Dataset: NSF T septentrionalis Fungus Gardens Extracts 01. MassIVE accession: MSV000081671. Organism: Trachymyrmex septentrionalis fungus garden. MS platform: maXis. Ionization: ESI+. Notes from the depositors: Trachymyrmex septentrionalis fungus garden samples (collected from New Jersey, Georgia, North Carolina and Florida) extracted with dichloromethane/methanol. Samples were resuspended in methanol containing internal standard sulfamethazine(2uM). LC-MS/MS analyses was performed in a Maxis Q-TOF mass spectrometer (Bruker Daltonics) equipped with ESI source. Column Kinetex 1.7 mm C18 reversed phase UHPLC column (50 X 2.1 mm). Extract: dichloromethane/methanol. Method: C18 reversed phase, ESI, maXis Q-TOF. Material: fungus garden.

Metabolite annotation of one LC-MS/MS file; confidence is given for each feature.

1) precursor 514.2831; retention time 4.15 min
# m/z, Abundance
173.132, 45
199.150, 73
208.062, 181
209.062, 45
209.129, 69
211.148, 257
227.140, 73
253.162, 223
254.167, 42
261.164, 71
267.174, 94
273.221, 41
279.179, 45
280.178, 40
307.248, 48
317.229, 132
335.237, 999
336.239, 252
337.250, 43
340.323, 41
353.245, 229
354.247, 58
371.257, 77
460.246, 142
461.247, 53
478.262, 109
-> Likely formula C26H43NO7S ([M+H]+, ion C26H44NO7S+). Confidence 0.91.
Fragment ions: m/z 478.262 C26H40NO5S+ (2 H2O lost); m/z 371.257 C24H35O3+; m/z 335.237 C24H31O+; m/z 317.229 C21H33S+; m/z 307.248 C16H35O5+; m/z 279.179 C13H27O6+; m/z 273.221 C19H29O+; m/z 267.174 C19H23O+; m/z 261.164 C20H21+; m/z 253.162 C15H25OS+; m/z 211.148 C16H19+; m/z 209.062 C11H13O2S+; m/z 199.150 C12H23S+; m/z 173.132 C13H17+
Possible structures for C26H43NO7S [M+H]+ (probability): 7-oxo-taurodeoxycholate, CC(CCC(=O)NCCS(=O)(=O)O)C1CCC2C3C(=O)CC4CC(O)CCC4(C)C3CC(O)C12C, p=49%; CC(CCC(=O)NCCS(=O)(=O)O)C1CCC23C4C(CC(O)C12C)C1(C)CCC(O)CC1CC43O, p=3%; something else, p=48%

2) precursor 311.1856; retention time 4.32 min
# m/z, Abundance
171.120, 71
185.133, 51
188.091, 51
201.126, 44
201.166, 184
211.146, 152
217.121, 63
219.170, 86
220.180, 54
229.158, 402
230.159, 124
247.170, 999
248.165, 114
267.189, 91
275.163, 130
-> Ion formula C17H27O5+; adduct and structure open. Another ion of the same compound would help confirm this. Confidence 0.91.
Fragment ions: m/z 275.163 C17H23O3+ (2 H2O lost); m/z 247.170 C16H23O2+ (CH2O2 + H2O lost); m/z 229.158 C16H21O+ (CH6O4 lost); m/z 217.121 C14H17O2+ (C3H10O3 lost); m/z 185.133 C14H17+

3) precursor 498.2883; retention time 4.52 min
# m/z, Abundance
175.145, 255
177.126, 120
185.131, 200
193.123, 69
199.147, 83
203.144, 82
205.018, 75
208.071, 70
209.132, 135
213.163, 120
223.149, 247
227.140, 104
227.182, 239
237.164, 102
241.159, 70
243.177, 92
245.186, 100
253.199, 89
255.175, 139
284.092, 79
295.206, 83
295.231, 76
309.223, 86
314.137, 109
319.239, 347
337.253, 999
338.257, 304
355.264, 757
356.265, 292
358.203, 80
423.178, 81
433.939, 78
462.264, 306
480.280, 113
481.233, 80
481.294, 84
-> Ion formula C26H44NO6S+; adduct and structure open. Likely class: Steroids and steroid derivatives. Confidence 0.99.
Fragment ions: m/z 358.203 C18H32NO4S+; m/z 355.264 C24H35O2+; m/z 337.253 C24H33O+; m/z 309.223 C19H33OS+; m/z 255.175 C18H23O+; m/z 253.199 C16H29S+; m/z 243.177 C14H27OS+; m/z 241.159 C17H21O+; m/z 237.164 C18H21+; m/z 227.182 C14H27S+; m/z 223.149 C17H19+; m/z 213.163 C16H21+; m/z 209.132 C16H17+; m/z 199.147 C15H19+
